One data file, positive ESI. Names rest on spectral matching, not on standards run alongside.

add_spectrum(spectrumId=1, selectedIonMz=232.2018, charge="1+", ions=[(70.0655, 27), (72.0446, 26), (86.0965, 535, "C5H12N+ (loss of C6H14N2O2)"), (87.0996, 26), (128.1070, 440, "C7H14NO+ (loss of C4H12N2O)"), (145.1335, 573, "C7H17N2O+ (loss of C4H9NO)"), (169.1334, 56, "C9H17N2O+ (loss of C2H9NO)"), (187.1440, 1000, "C9H19N2O2+ (loss of C2H7N)"), (188.1473, 51)])
Assignment: Likely formula C11H22N2O2 ([M+NH4]+, ion C11H26N3O2+). Estimated probability 0.90. It comes off at 42 s.

add_spectrum(spectrumId=2, selectedIonMz=253.1179, charge="1+", ions=[(60.0448, 581, "C2H6NO+ (loss of C10H11NO3)"), (87.0553, 31, "C3H7N2O+ (loss of C9H10O3)"), (103.0391, 44), (120.0808, 782, "C8H10N+ (loss of C4H7NO4)"), (129.1023, 51, "C6H13N2O+ (loss of C6H4O3)"), (162.0912, 52, "C10H12NO+ (loss of C2H5NO3)"), (166.0863, 1000, "C9H12NO2+ (loss of C3H5NO2)"), (167.0900, 48), (194.1299, 38), (195.1127, 364, "C10H15N2O2+ (loss of C2H2O2)"), (207.1126, 261, "C11H15N2O2+ (loss of CH2O2)"), (212.1396, 37), (235.1079, 55, "C12H15N2O3+ (loss of H2O)"), (253.1182, 190, "C12H17N2O4+ (precursor)")])
Assignment: [M+H]+ of C12H16N2O4. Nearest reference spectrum Ser-phe, NC(CO)C(=O)NC(Cc1ccccc1)C(=O)O; the fit is partial, so an isomer is as likely. It comes off at 44 s.

add_spectrum(spectrumId=3, selectedIonMz=318.1658, charge="1+", ions=[(60.0561, 81), (72.0810, 199, "C4H10N+"), (84.0809, 92, "C5H10N+"), (86.0964, 610, "C5H12N+"), (101.0710, 125, "C4H9N2O+"), (124.0394, 82, "C6H6NO2+ (loss of C7H18N2O4)"), (129.1020, 94, "C6H13N2O+ (loss of C7H11NO5)"), (132.1019, 412, "C6H14NO2+ (loss of C7H10N2O4)"), (141.0656, 313, "C6H9N2O2+ (loss of C7H15NO4)"), (158.0926, 110, "C6H12N3O2+ (loss of C7H12O4)"), (159.0764, 780, "C6H11N2O3+ (loss of C7H13NO3)"), (173.1284, 1000, "C8H17N2O2+ (loss of C5H7NO4)"), (187.0713, 339, "C7H11N2O4+ (loss of C6H13NO2)"), (201.1231, 254, "C9H17N2O3+ (loss of C4H7NO3)")])
Assignment: Likely formula C13H23N3O6 ([M+H]+, ion C13H24N3O6+). Estimated probability 0.96. It comes off at 45 s.

add_spectrum(spectrumId=4, selectedIonMz=210.1599, charge="1+", ions=[(57.0704, 22), (87.0442, 26), (109.0760, 1000, "C6H9N2+ (loss of C5H11NO)"), (110.0793, 38), (126.1025, 415, "C6H12N3+ (loss of C5H8O)"), (137.0597, 28), (149.0596, 25), (151.0391, 25), (164.0711, 32), (192.1009, 31), (192.1493, 110, "C11H18N3+ (loss of H2O)"), (193.0499, 25), (194.0897, 65), (210.1601, 573, "C11H20N3O+ (precursor)")])
Assignment: Likely formula C11H19N3O ([M+H]+, ion C11H20N3O+). Class: Fatty Acyls. Estimated probability 0.98. It comes off at 46 s.

add_spectrum(spectrumId=5, selectedIonMz=245.1490, charge="1+", ions=[(60.0561, 218), (70.0654, 164, "C4H8N+ (loss of C7H13NO4)"), (72.0446, 153, "C3H6NO+ (loss of C8H15NO3)"), (72.0811, 435, "C4H10N+ (loss of C7H11NO4)"), (84.0809, 195, "C5H10N+ (loss of C6H11NO4)"), (86.0966, 502, "C5H12N+ (loss of C6H9NO4)"), (126.0913, 148, "C7H12NO+ (loss of C4H9NO3)"), (128.1070, 979, "C7H14NO+ (loss of C4H7NO3)"), (129.1021, 191, "C6H13N2O+ (loss of C5H8O3)"), (145.1337, 166, "C7H17N2O+ (loss of C4H4O3)"), (168.1017, 141, "C9H14NO2+ (loss of C2H7NO2)"), (185.1286, 698, "C9H17N2O2+ (loss of C2H4O2)"), (227.1393, 1000, "C11H19N2O3+ (loss of H2O)"), (245.1516, 133, "C11H21N2O4+ (precursor)")])
Assignment: Likely formula C11H20N2O4 ([M+H]+, ion C11H21N2O4+). Estimated probability 0.96. It comes off at 48 s.
Candidates for C11H20N2O4 [M+H]+, with the chance of each: CC(=O)NCCCCCNC(=O)CCC(=O)O (in silico): 0.22; none of these: 0.78

add_spectrum(spectrumId=6, selectedIonMz=403.2188, charge="1+", ions=[(60.0561, 53), (70.0655, 106, "C4H8N+"), (72.0812, 204, "C4H10N+"), (84.0809, 139, "C5H10N+"), (86.0965, 1000, "C5H12N+"), (90.0551, 107, "C3H8NO2+"), (102.0550, 143, "C4H8NO2+"), (129.1023, 93, "C6H13N2O+"), (155.0817, 116, "C7H11N2O2+"), (157.1335, 243, "C8H17N2O+"), (173.0920, 331, "C7H13N2O3+"), (185.1283, 80, "C9H17N2O2+"), (201.0867, 646, "C8H13N2O4+"), (203.1390, 397, "C9H19N2O3+")])
Assignment: Likely formula C17H30N4O7 ([M+H]+, ion C17H31N4O7+). Estimated probability 0.94. It comes off at 49 s.

add_spectrum(spectrumId=7, selectedIonMz=202.1074, charge="1+", ions=[(73.0651, 64, "C4H9O+ (loss of C5H7NO3)"), (84.0444, 206, "C4H6NO+ (loss of C5H10O3)"), (84.0809, 55, "C5H10N+ (loss of C4H6O4)"), (86.0966, 62, "C5H12N+ (loss of C4H4O4)"), (96.0807, 215, "C6H10N+ (loss of C3H6O4)"), (102.0915, 59, "C5H12NO+ (loss of C4H4O3)"), (114.0551, 39), (124.0757, 511, "C7H10NO+ (loss of C2H6O3)"), (142.0865, 52, "C7H12NO2+ (loss of C2H4O2)"), (156.1020, 734, "C8H14NO2+ (loss of CH2O2)"), (156.1383, 25), (184.0968, 1000, "C9H14NO3+ (loss of H2O)"), (185.1002, 45), (202.1043, 98)])
Assignment: The ion is C9H16NO4+. Estimated probability 1.00. It comes off at 49 s.

add_spectrum(spectrumId=8, selectedIonMz=223.1077, charge="1+", ions=[(119.0492, 21, "C8H7O+ (loss of C3H8N2O2)"), (120.0808, 1000, "C8H10N+ phenylalanine immonium"), (121.0843, 40), (131.0489, 21, "C9H7O+ (loss of C2H8N2O2)"), (149.0595, 21, "C9H9O2+ (piece *C(Cc1ccccc1)C(=O)O)"), (155.9749, 59), (165.0547, 53, "C9H9O3+ (loss of C2H6N2)"), (166.0864, 626, "C9H12NO2+ (piece *NC(Cc1ccccc1)C(=O)O)"), (167.0898, 31), (177.1024, 219, "C10H13N2O+ (loss of CH2O2)"), (177.9567, 38), (178.1229, 28), (200.9729, 49), (223.1091, 37, "C11H15N2O3+ (precursor)")])
Assignment: Neutral formula C11H14N2O3 ([M+H]+); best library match Glycyl-L-phenylalanine, SMILES NCC(=O)NC(Cc1ccccc1)C(=O)O. It comes off at 50 s.

add_spectrum(spectrumId=9, selectedIonMz=205.0972, charge="1+", ions=[(118.0650, 66, "C8H8N+ (loss of C3H5NO2)"), (120.0809, 27), (132.0808, 40, "C9H10N+ (loss of C2H3NO2)"), (144.0808, 122, "C10H10N+ (loss of CH3NO2)"), (146.0601, 755, "C9H8NO+ (loss of C2H5NO)"), (147.0638, 40), (159.0918, 75, "C10H11N2+ (loss of CH2O2)"), (163.9405, 21), (170.0601, 43, "C11H8NO+ (loss of H2O + NH3)"), (188.0707, 1000, "C11H10NO2+ (loss of NH3)"), (189.0739, 71)])
Assignment: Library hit: Tryptophan; C11H12N2O2; [M+H]+; NC(Cc1c[nH]c2ccccc12)C(=O)O. The isomer O=C(O)CNCc1c[nH]c2ccccc12 fits about as well. It comes off at 51 s.

add_spectrum(spectrumId=10, selectedIonMz=264.1227, charge="1+", ions=[(70.0653, 84, "C4H8N+ (loss of C10H10O4)"), (72.0810, 69, "C4H10N+ (loss of C10H8O4)"), (84.0809, 120, "C5H10N+ (loss of C9H8O4)"), (86.0963, 108, "C5H12N+ (loss of C9H6O4)"), (120.0805, 34, "C8H10N+ (loss of C6H8O4)"), (127.0003, 18), (129.1021, 27), (149.0961, 255, "C10H13O+ (loss of C4H5NO3)"), (156.0775, 20), (160.1120, 215, "C11H14N+ (loss of C3H4O4)"), (219.1272, 26), (240.9105, 27), (254.8193, 19), (264.1225, 1000, "C14H18NO4+ (precursor)")])
Assignment: The ion is C14H18NO4+. Estimated probability 0.97. It comes off at 51 s.

add_spectrum(spectrumId=11, selectedIonMz=430.3024, charge="1+", ions=[(72.0811, 144, "C4H10N+"), (84.0809, 183, "C5H10N+"), (86.0967, 52, "C5H12N+"), (129.1023, 1000, "C6H13N2O+"), (183.1130, 35), (183.1494, 20), (200.1393, 419, "C9H18N3O2+"), (231.1700, 69, "C11H23N2O3+ (loss of C9H17N3O2)"), (256.1648, 104, "C12H22N3O3+ (loss of C8H18N2O2)"), (281.1977, 60, "C14H25N4O2+ (loss of C6H15NO3)"), (299.2073, 163, "C14H27N4O3+ (loss of C6H13NO2)"), (430.3017, 181, "C20H40N5O5+ (precursor)")])
Assignment: Likely formula C20H39N5O5 ([M+H]+, ion C20H40N5O5+). Estimated probability 0.99. It comes off at 53 s.

add_spectrum(spectrumId=12, selectedIonMz=267.1336, charge="1+", ions=[(56.0499, 94, "C3H6N+"), (72.0810, 44, "C4H10N+ (loss of C9H9NO4)"), (74.0603, 1000, "C3H8NO+ (loss of C10H11NO3)"), (84.0810, 37, "C5H10N+ (loss of C8H9NO4)"), (86.0965, 68, "C5H12N+ (loss of C8H7NO4)"), (96.0445, 46), (107.0493, 45), (120.0809, 366, "C8H10N+ phenylalanine immonium"), (161.0378, 64), (166.0863, 572, "C9H12NO2+ (piece *NC(Cc1ccccc1)C(=O)O)"), (167.1156, 49), (221.1287, 93, "C12H17N2O2+ (loss of CH2O2)"), (249.1233, 48, "C13H17N2O3+ (loss of H2O)"), (267.1331, 256, "C13H19N2O4+ (precursor)")])
Assignment: [M+H]+, C13H18N2O4, CC(O)C(N)C(=O)NC(Cc1ccccc1)C(=O)O, H-Thr-Phe-OH [level 2]. It comes off at 53 s.

add_spectrum(spectrumId=13, selectedIonMz=187.1805, charge="1+", ions=[(57.0703, 70, "C4H9+ (loss of C6H14N2O)"), (69.0702, 24), (85.0649, 87, "C5H9O+ (loss of C5H14N2)"), (86.0965, 1000, "C5H12N+ (loss of C5H11NO)"), (87.0997, 30), (103.1230, 98, "C5H15N2+ (loss of C5H8O)"), (114.0914, 61, "C6H12NO+ (loss of C4H11N)"), (142.0322, 57), (146.0601, 50), (170.1540, 453, "C10H20NO+ (loss of NH3)"), (171.1575, 24), (187.1805, 625, "C10H23N2O+ (precursor)")])
Assignment: Likely formula C10H22N2O ([M+H]+, ion C10H23N2O+). Estimated probability 0.99. It comes off at 55 s.
Candidates for C10H22N2O [M+H]+, with the chance of each: C5:0 Cadaverine, CCCCC(=O)NCCCCCN (in silico): 0.06; N-(5-aminopentyl)-3-methylbutanamide, CC(C)CC(=O)NCCCCCN (in silico): 0.05; none of these: 0.89

add_spectrum(spectrumId=14, selectedIonMz=362.1936, charge="1+", ions=[(74.0604, 296, "C3H8NO+"), (84.0445, 164, "C4H6NO+"), (84.0809, 255, "C5H10N+"), (86.0966, 1000, "C5H12N+"), (102.0551, 153, "C4H8NO2+"), (129.1024, 79, "C6H13N2O+"), (132.1019, 765, "C6H14NO2+"), (140.0706, 640, "C7H10NO2+"), (158.0813, 180, "C7H12NO3+"), (168.0652, 150, "C8H10NO3+ (loss of C7H18N2O4)"), (170.0925, 145, "C7H12N3O2+ (loss of C8H16O5)"), (185.0919, 242, "C8H13N2O3+ (loss of C7H15NO4)"), (203.1026, 573, "C8H15N2O4+ (loss of C7H13NO3)"), (231.0978, 354, "C9H15N2O5+ (loss of C6H13NO2)")])
Assignment: Likely formula C15H27N3O7 ([M+H]+, ion C15H28N3O7+). Estimated probability 0.98. It comes off at 57 s.

add_spectrum(spectrumId=15, selectedIonMz=338.1703, charge="1+", ions=[(70.0654, 156, "C4H8N+"), (72.0811, 641, "C4H10N+"), (74.0605, 131, "C3H8NO+"), (84.0808, 309, "C5H10N+"), (86.0964, 301, "C5H12N+"), (120.0809, 733, "C8H10N+"), (129.1022, 1000, "C6H13N2O+"), (136.0757, 218, "C8H10NO+"), (157.0976, 208, "C7H13N2O2+ (loss of C9H11NO3)"), (165.0547, 164, "C9H9O3+ (loss of C7H15N3O2)"), (166.0864, 135, "C9H12NO2+ (loss of C7H12N2O3)"), (182.0812, 415, "C9H12NO3+ (loss of C7H12N2O2)"), (191.1175, 166, "C11H15N2O+ (loss of C5H9NO4)"), (221.1291, 389, "C12H17N2O2+ (loss of C4H7NO3)")])
Assignment: Likely formula C16H23N3O5 ([M+H]+, ion C16H24N3O5+). Estimated probability 0.97. It comes off at 58 s.
Candidates for C16H23N3O5 [M+H]+, with the chance of each: Gly-Val-Tyr, CC(C)C(NC(=O)CN)C(=O)NC(Cc1ccc(O)cc1)C(=O)O: 0.19; Val-Gly-Tyr, CC(C)C(N)C(=O)NCC(=O)NC(Cc1ccc(O)cc1)C(=O)O: 0.04; none of these: 0.77

add_spectrum(spectrumId=16, selectedIonMz=249.1231, charge="1+", ions=[(69.0703, 63, "C5H9+ (loss of C8H8N2O3)"), (72.0810, 66, "C4H10N+ (loss of C9H7NO3)"), (84.0810, 173, "C5H10N+ (loss of C8H7NO3)"), (86.0966, 255, "C5H12N+ (loss of C8H5NO3)"), (102.0550, 60, "C4H8NO2+ (loss of C9H9NO)"), (120.0807, 218, "C8H10N+ (loss of C5H7NO3)"), (132.0808, 152, "C9H10N+ (loss of C4H7NO3)"), (136.0761, 50, "C8H10NO+ (loss of C5H7NO2)"), (146.0963, 59, "C10H12N+ (loss of C3H5NO3)"), (178.0864, 1000, "C10H12NO2+ (loss of C3H5NO)"), (226.9557, 47), (227.0169, 59), (231.1115, 49), (249.1232, 477, "C13H17N2O3+ (precursor)")])
Assignment: Likely formula C13H16N2O3 ([M+H]+, ion C13H17N2O3+). Class: Carboxylic acids and derivatives. Estimated probability 0.73. It comes off at 59 s.

add_spectrum(spectrumId=17, selectedIonMz=217.1548, charge="1+", ions=[(71.0858, 91, "C5H11+ (loss of C5H10N2O3)"), (73.0764, 77, "C3H9N2+ (loss of C7H12O3)"), (99.0804, 95, "C6H11O+ (loss of C4H10N2O2)"), (101.0710, 853, "C4H9N2O+ (loss of C6H12O2)"), (119.0814, 57, "C4H11N2O2+ (loss of C6H10O)"), (137.0600, 45), (154.1228, 207, "C9H16NO+ (loss of CH5NO2)"), (181.1335, 170, "C10H17N2O+ (loss of 2 H2O)"), (194.9433, 167), (195.0443, 44), (199.1440, 144, "C10H19N2O2+ (loss of H2O)"), (200.1281, 1000, "C10H18NO3+ (loss of NH3)"), (201.1319, 55), (217.1557, 46, "C10H21N2O3+ (precursor)")])
Assignment: Likely formula C10H20N2O3 ([M+H]+, ion C10H21N2O3+). Estimated probability 0.97. It comes off at 59 s.
Candidates for C10H20N2O3 [M+H]+, with the chance of each: CCCCCC(=O)NC(CCN)C(=O)O (in silico): 0.22; none of these: 0.78

add_spectrum(spectrumId=18, selectedIonMz=238.1075, charge="1+", ions=[(84.0809, 73, "C5H10N+ (loss of C7H6O4)"), (86.0964, 62, "C5H12N+ (loss of C7H4O4)"), (89.0597, 81, "C4H9O2+ (loss of C8H7NO2)"), (121.0284, 57, "C7H5O2+ (loss of C5H11NO2)"), (142.0501, 45, "C6H8NO3+ (loss of C6H8O)"), (145.0648, 448, "C10H9O+ (loss of C2H7NO3)"), (150.0915, 729, "C9H12NO+ (loss of C3H4O3)"), (161.0599, 50, "C10H9O2+ (loss of C2H7NO2)"), (174.0920, 49, "C11H12NO+ (loss of CH2O2 + H2O)"), (190.0862, 1000, "C11H12NO2+ (loss of CH4O2)"), (191.0892, 44), (202.0866, 254, "C12H12NO2+ (loss of 2 H2O)"), (220.0972, 328, "C12H14NO3+ (loss of H2O)"), (238.1074, 664, "C12H16NO4+ (precursor)")])
Assignment: The ion is C12H16NO4+. Estimated probability 1.00. It comes off at 61 s.

add_spectrum(spectrumId=19, selectedIonMz=345.2137, charge="1+", ions=[(60.0560, 178), (70.0654, 228, "C4H8N+"), (72.0810, 1000, "C4H10N+"), (84.0443, 96, "C4H6NO+"), (84.0810, 518, "C5H10N+"), (86.0965, 506, "C5H12N+"), (102.0914, 78, "C5H12NO+"), (115.0866, 71, "C5H11N2O+"), (117.1022, 81, "C5H13N2O+"), (129.1022, 331, "C6H13N2O+"), (132.1013, 72, "C6H14NO2+"), (136.0755, 469, "C8H10NO+"), (183.1122, 63, "C9H15N2O2+ (loss of C6H14N2O3)"), (228.1337, 104, "C10H18N3O3+ (loss of C5H11NO2)")])
Assignment: Likely formula C15H28N4O5 ([M+H]+, ion C15H29N4O5+). Estimated probability 0.94. It comes off at 63 s.

add_spectrum(spectrumId=20, selectedIonMz=408.1901, charge="1+", ions=[(72.0810, 176), (84.0445, 52), (84.0807, 180), (86.0964, 113), (89.0597, 1000, "C4H9O2+"), (108.9954, 242, "C2H5O3S+"), (129.1022, 167), (133.0861, 684, "C6H13O3+"), (153.0217, 594, "C4H9O4S+"), (171.0318, 96, "C4H11O5S+"), (177.1127, 164, "C8H17O4+"), (197.0474, 216, "C6H13O5S+"), (241.0740, 288), (391.1643, 256, "C14H31O10S+ (loss of NH3)")])
Assignment: Likely formula C14H30O10S ([M+NH4]+, ion C14H34NO10S+). Estimated probability 0.92. It comes off at 65 s.
Candidates for C14H30O10S [M+NH4]+, with the chance of each: O=S(=O)(O)CCOCCOCCOCCOCCOCCOCCO (in silico): 0.19; none of these: 0.81

add_spectrum(spectrumId=21, selectedIonMz=174.1126, charge="1+", ions=[(57.0704, 67, "C4H9+ (loss of C4H7NO3)"), (69.0339, 45, "C4H5O+ (loss of C4H11NO2)"), (71.0494, 195, "C4H7O+ (loss of C4H9NO2)"), (81.0699, 32), (86.0602, 1000, "C4H8NO+ (loss of C4H8O2)"), (90.0552, 55, "C3H8NO2+ (loss of C5H8O)"), (92.9004, 33), (100.0756, 43, "C5H10NO+ (loss of C3H6O2)"), (104.0706, 317, "C4H10NO2+ (loss of C4H6O)"), (122.0192, 74), (130.0653, 89), (150.0146, 129), (151.9378, 88), (156.1021, 467, "C8H14NO2+ (loss of H2O)")])
Assignment: Likely formula C8H15NO3 ([M+H]+, ion C8H16NO3+). Estimated probability 0.93. It comes off at 66 s.

add_spectrum(spectrumId=22, selectedIonMz=258.2174, charge="1+", ions=[(69.0703, 48, "C5H9+ (loss of C8H19N3O2)"), (70.0654, 109, "C4H8N+ (loss of C9H20N2O2)"), (72.0811, 131, "C4H10N+ (loss of C9H18N2O2)"), (84.0808, 193, "C5H10N+ (loss of C8H18N2O2)"), (86.0965, 1000, "C5H12N+ (loss of C8H16N2O2)"), (87.1000, 39), (103.1232, 294, "C5H15N2+ (loss of C8H13NO2)"), (114.1278, 42, "C7H16N+ (loss of C6H12N2O2)"), (128.1071, 302, "C7H14NO+ (loss of C6H14N2O)"), (129.1020, 120, "C6H13N2O+ (loss of C7H15NO)"), (136.0758, 45, "C8H10NO+ (loss of C5H18N2O)"), (142.0325, 283), (156.1024, 40), (258.2177, 396, "C13H28N3O2+ (precursor)")])
Assignment: Likely formula C13H27N3O2 ([M+H]+, ion C13H28N3O2+). Estimated probability 0.92. It comes off at 69 s.
Candidates for C13H27N3O2 [M+H]+, with the chance of each: CC(=O)NC(CC(C)C)C(=O)NCCCCCN (in silico): 0.10; CCC(C)C(NC(C)=O)C(=O)NCCCCCN (in silico): 0.08; none of these: 0.82

add_spectrum(spectrumId=23, selectedIonMz=352.1867, charge="1+", ions=[(70.0654, 91, "C4H8N+"), (72.0810, 971, "C4H10N+"), (84.0808, 180, "C5H10N+"), (86.0965, 278, "C5H12N+"), (110.0711, 40, "C5H8N3+"), (120.0806, 54, "C8H10N+"), (127.0863, 40, "C6H11N2O+"), (129.1021, 100, "C6H13N2O+"), (136.0759, 199, "C8H10NO+"), (143.1180, 1000, "C7H15N2O+"), (165.0545, 150, "C9H9O3+ (loss of C8H17N3O2)"), (171.1129, 431, "C8H15N2O2+ (loss of C9H11NO3)"), (182.0810, 347, "C9H12NO3+ (loss of C8H14N2O2)"), (253.1186, 45, "C12H17N2O4+ (loss of C5H9NO)")])
Assignment: Likely formula C17H25N3O5 ([M+H]+, ion C17H26N3O5+). Class: Polypeptides. Estimated probability 0.97. It comes off at 70 s.
Candidates for C17H25N3O5 [M+H]+, with the chance of each: Ala-Val-Tyr, CC(N)C(=O)NC(C(=O)NC(Cc1ccc(O)cc1)C(=O)O)C(C)C: 0.51; Val-Ala-Tyr, CC(NC(=O)C(N)C(C)C)C(=O)NC(Cc1ccc(O)cc1)C(=O)O: 0.10; Gly-Leu-Tyr, CC(C)CC(NC(=O)CN)C(=O)NC(Cc1ccc(O)cc1)C(=O)O: 0.08; none of these: 0.31

add_spectrum(spectrumId=24, selectedIonMz=318.2024, charge="1+", ions=[(56.0501, 53, "C3H6N+"), (60.0560, 45), (72.0811, 1000, "C4H10N+"), (74.0603, 357, "C3H8NO+"), (84.0808, 250, "C5H10N+"), (86.0965, 172, "C5H12N+"), (118.0863, 124, "C5H12NO2+"), (128.1070, 301, "C7H14NO+ (loss of C7H14N2O4)"), (129.1020, 165, "C6H13N2O+ (loss of C8H15NO4)"), (138.0916, 104, "C8H12NO+ (loss of C6H16N2O4)"), (173.1285, 736, "C8H17N2O2+ (loss of C6H11NO3)"), (183.1129, 118, "C9H15N2O2+ (loss of C5H13NO3)"), (201.1232, 584, "C9H17N2O3+ (loss of C5H11NO2)"), (219.1340, 488, "C9H19N2O4+ (loss of C5H9NO)")])
Assignment: Likely formula C14H27N3O5 ([M+H]+, ion C14H28N3O5+). Estimated probability 0.99. It comes off at 70 s.
Candidates for C14H27N3O5 [M+H]+, with the chance of each: Val-Thr-Val, CC(C)C(N)C(=O)NC(C(=O)NC(C(=O)O)C(C)C)C(C)O: 0.49; none of these: 0.51

add_spectrum(spectrumId=25, selectedIonMz=242.1862, charge="1+", ions=[(69.0703, 74, "C5H9+ (loss of C7H15N3O2)"), (70.0653, 52, "C4H8N+ (loss of C8H16N2O2)"), (84.0441, 50, "C4H6NO+ (loss of C8H18N2O)"), (84.0809, 254, "C5H10N+ (loss of C7H14N2O2)"), (86.0966, 246, "C5H12N+ (loss of C7H12N2O2)"), (120.0812, 21), (129.1022, 1000, "C6H13N2O+ (loss of C6H11NO)"), (130.1057, 28), (137.0599, 21), (144.1017, 27), (179.0704, 71), (197.1287, 75, "C10H17N2O2+ (loss of C2H7N)"), (197.1656, 22), (242.1858, 93, "C12H24N3O2+ (precursor)")])
Assignment: The ion is C12H24N3O2+. Estimated probability 0.98. It comes off at 71 s.
Candidates, with the chance of each: isoleucyl-lysine, CCC(C)C(N)C(=O)NC(CCCCN)C(=O)O as [M+H-H2O]+: 0.08; 3-(4-aminobutyl)-6-(2-methylpropyl)piperazine-2,5-dione, CC(C)CC1NC(=O)C(CCCCN)NC1=O as [M+H]+: 0.08; none of these: 0.84

add_spectrum(spectrumId=26, selectedIonMz=277.1543, charge="1+", ions=[(84.0808, 39), (86.0965, 38), (87.0439, 33), (132.0443, 124, "C8H6NO+ (loss of C7H15NO2)"), (146.0602, 160, "C9H8NO+ (loss of C6H13NO2)"), (188.0708, 37), (190.0863, 376, "C11H12NO2+ (loss of C4H9NO)"), (218.0814, 1000, "C12H12NO3+ (loss of C3H9N)"), (219.0845, 63), (231.1126, 56, "C13H15N2O2+ (loss of C2H6O)"), (235.1694, 30), (277.1541, 611, "C15H21N2O3+ (precursor)")])
Assignment: Ion formula probably C15H21N2O3+. Estimated probability 0.81. It comes off at 72 s.
Candidates for C15H21N2O3 [M]+, with the chance of each: C[N+](C)(C)CCOC(=O)CC1C(=O)Nc2ccccc21 (in silico): 0.13; none of these: 0.87

add_spectrum(spectrumId=27, selectedIonMz=346.1980, charge="1+", ions=[(60.0561, 54), (70.0655, 180, "C4H8N+"), (72.0811, 805, "C4H10N+"), (84.0809, 268, "C5H10N+"), (86.0965, 1000, "C5H12N+"), (102.0548, 51, "C4H8NO2+"), (118.0861, 56, "C5H12NO2+"), (129.1025, 177, "C6H13N2O+"), (136.0751, 52, "C8H10NO+"), (183.1133, 138, "C9H15N2O2+ (loss of C6H13NO4)"), (199.1809, 421, "C11H23N2O+ (loss of C4H5NO5)"), (201.1236, 503, "C9H17N2O3+ (loss of C6H11NO3)"), (227.1758, 70, "C12H23N2O2+ (loss of C3H5NO4)"), (229.1179, 440, "C10H17N2O4+ (loss of C5H11NO2)")])
Assignment: Likely formula C15H27N3O6 ([M+H]+, ion C15H28N3O6+). Estimated probability 0.98. It comes off at 74 s.

add_spectrum(spectrumId=28, selectedIonMz=209.1537, charge="1+", ions=[(59.0496, 249, "C3H7O+ (loss of C10H14O)"), (69.0338, 255, "C4H5O+ (loss of C9H16O)"), (69.0702, 116, "C5H9+ (loss of C8H12O2)"), (83.0857, 117, "C6H11+ (loss of C7H10O2)"), (96.0446, 522), (107.0855, 205, "C8H11+ (loss of C5H10O2)"), (121.1013, 207, "C9H13+ (loss of C4H8O2)"), (135.0807, 112, "C9H11O+ (loss of C4H10O)"), (149.0599, 249), (149.0964, 177, "C10H13O+ (loss of C3H8O)"), (186.9655, 123), (191.1433, 1000, "C13H19O+ (loss of H2O)"), (192.0479, 202), (209.1536, 523, "C13H21O2+ (precursor)")])
Assignment: The ion is C13H21O2+. Estimated probability 0.98. It comes off at 74 s.
Candidates for C13H20O2 [M+H]+, with the chance of each: CC(=O)C=CC12OC1(C)CCCC2(C)C: 0.46; 3-Hydroxy-5,8-megastigmadien-7-one, CC=CC(=O)C1=C(C)CC(O)CC1(C)C: 0.05; none of these: 0.49

add_spectrum(spectrumId=29, selectedIonMz=364.1905, charge="1+", ions=[(56.0500, 157, "C3H6N+"), (57.0704, 153, "C4H9+"), (72.0810, 73, "C4H10N+"), (84.0810, 125, "C5H10N+"), (86.0965, 432, "C5H12N+"), (104.0529, 539, "C4H10NS+"), (120.0811, 166, "C8H10N+"), (149.0233, 158, "C8H5O3+"), (171.0772, 247, "C7H11N2O3+ (loss of C8H19NO2S)"), (172.1156, 503, "C9H18NS+ (loss of C6H12N2O5)"), (217.1372, 1000, "C10H21N2OS+ (loss of C5H9NO4)"), (219.0803, 197, "C8H15N2O3S+ (loss of C7H15NO2)"), (245.1320, 257, "C11H21N2O2S+ (loss of C4H9NO3)"), (346.1810, 106)])
Assignment: Likely formula C15H29N3O5S ([M+H]+, ion C15H30N3O5S+). Estimated probability 0.98. It comes off at 74 s.

add_spectrum(spectrumId=30, selectedIonMz=201.1597, charge="1+", ions=[(57.0339, 25, "C3H5O+ (loss of C7H16N2O)"), (70.0654, 28, "C4H8N+ (loss of C6H13NO2)"), (72.0447, 48, "C3H6NO+ (loss of C7H15NO)"), (86.0602, 32, "C4H8NO+ (loss of C6H13NO)"), (86.0965, 726, "C5H12N+ (loss of C5H9NO2)"), (128.1070, 625, "C7H14NO+ (loss of C3H7NO)"), (142.0861, 24), (142.1228, 268, "C8H16NO+ (piece *CCCCCNC(=O)CC)"), (145.1336, 1000, "C7H17N2O+ (piece *NCCCCCNC(C)=O)"), (146.1374, 35), (159.1493, 273, "C8H19N2O+ (loss of C2H2O)"), (177.9566, 23), (183.1492, 38, "C10H19N2O+ (loss of H2O)"), (201.1598, 301, "C10H21N2O2+ (precursor)")])
Assignment: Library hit: CCC(=O)NCCCCCNC(C)=O; C10H20N2O2; [M+H]+. It comes off at 75 s.

add_spectrum(spectrumId=31, selectedIonMz=371.2293, charge="1+", ions=[(60.0561, 21), (70.0654, 600, "C4H8N+"), (72.0811, 43, "C4H10N+"), (74.0604, 26), (84.0444, 22), (84.0809, 144, "C5H10N+"), (86.0966, 199, "C5H12N+"), (116.1359, 23), (129.1022, 42, "C6H13N2O+"), (136.0755, 23), (147.0767, 42, "C5H11N2O3+"), (157.1335, 143, "C8H17N2O+"), (187.1078, 1000, "C8H15N2O3+ (loss of C9H16N2O2)"), (247.1189, 309)])
Assignment: Likely formula C17H30N4O5 ([M+H]+, ion C17H31N4O5+). Class: Polypeptides. Estimated probability 0.97. It comes off at 78 s.

add_spectrum(spectrumId=32, selectedIonMz=254.1386, charge="1+", ions=[(57.0704, 127, "C4H9+ (loss of C9H11NO4)"), (72.0810, 406, "C4H10N+ (loss of C9H10O4)"), (73.0651, 205, "C4H9O+ (loss of C9H11NO3)"), (84.0809, 135, "C5H10N+ (loss of C8H10O4)"), (86.0965, 142, "C5H12N+ (loss of C8H8O4)"), (90.0914, 1000, "C4H12NO+ (loss of C9H8O3)"), (120.0809, 97, "C8H10N+ (loss of C5H10O4)"), (123.0441, 638, "C7H7O2+ (loss of C6H13NO2)"), (129.1025, 112), (165.0548, 133, "C9H9O3+ (loss of C4H11NO)"), (208.0975, 49, "C11H14NO3+ (loss of C2H6O)"), (213.9231, 223), (236.1279, 218, "C13H18NO3+ (loss of H2O)"), (254.1385, 430, "C13H20NO4+ (precursor)")])
Assignment: Likely formula C13H19NO4 ([M+H]+, ion C13H20NO4+). Estimated probability 0.96. It comes off at 78 s.

add_spectrum(spectrumId=33, selectedIonMz=365.1812, charge="1+", ions=[(70.0654, 239, "C4H8N+"), (72.0811, 106, "C4H10N+"), (83.0605, 127, "C4H7N2+"), (84.0808, 291, "C5H10N+"), (86.0966, 427, "C5H12N+"), (120.0807, 1000, "C8H10N+"), (129.1023, 131, "C6H13N2O+"), (154.0974, 377, "C7H12N3O+"), (155.0812, 283, "C7H11N2O2+"), (166.0863, 657, "C9H12NO2+ (loss of C8H13N3O3)"), (182.0923, 284, "C8H12N3O2+ (loss of C9H13NO3)"), (217.1375, 209), (249.1230, 105, "C13H17N2O3+ (loss of C4H8N2O2)"), (347.1728, 129)])
Assignment: The ion is C17H25N4O5+. Another ion of the same compound would help confirm this. Estimated probability 0.91. It comes off at 78 s.

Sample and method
Sample origin: Homo sapiens
Acquired on: Q Exactive
Study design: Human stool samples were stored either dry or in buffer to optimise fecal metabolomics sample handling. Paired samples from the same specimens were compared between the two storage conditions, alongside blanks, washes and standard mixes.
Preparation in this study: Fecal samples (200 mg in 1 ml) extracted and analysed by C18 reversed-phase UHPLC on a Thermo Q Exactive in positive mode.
Treatment: stored in buffer
Method: C18 RP UHPLC positive, Q Exactive
Material: stool
Title: Neurogerm Core buffer-stored samples.
Keywords: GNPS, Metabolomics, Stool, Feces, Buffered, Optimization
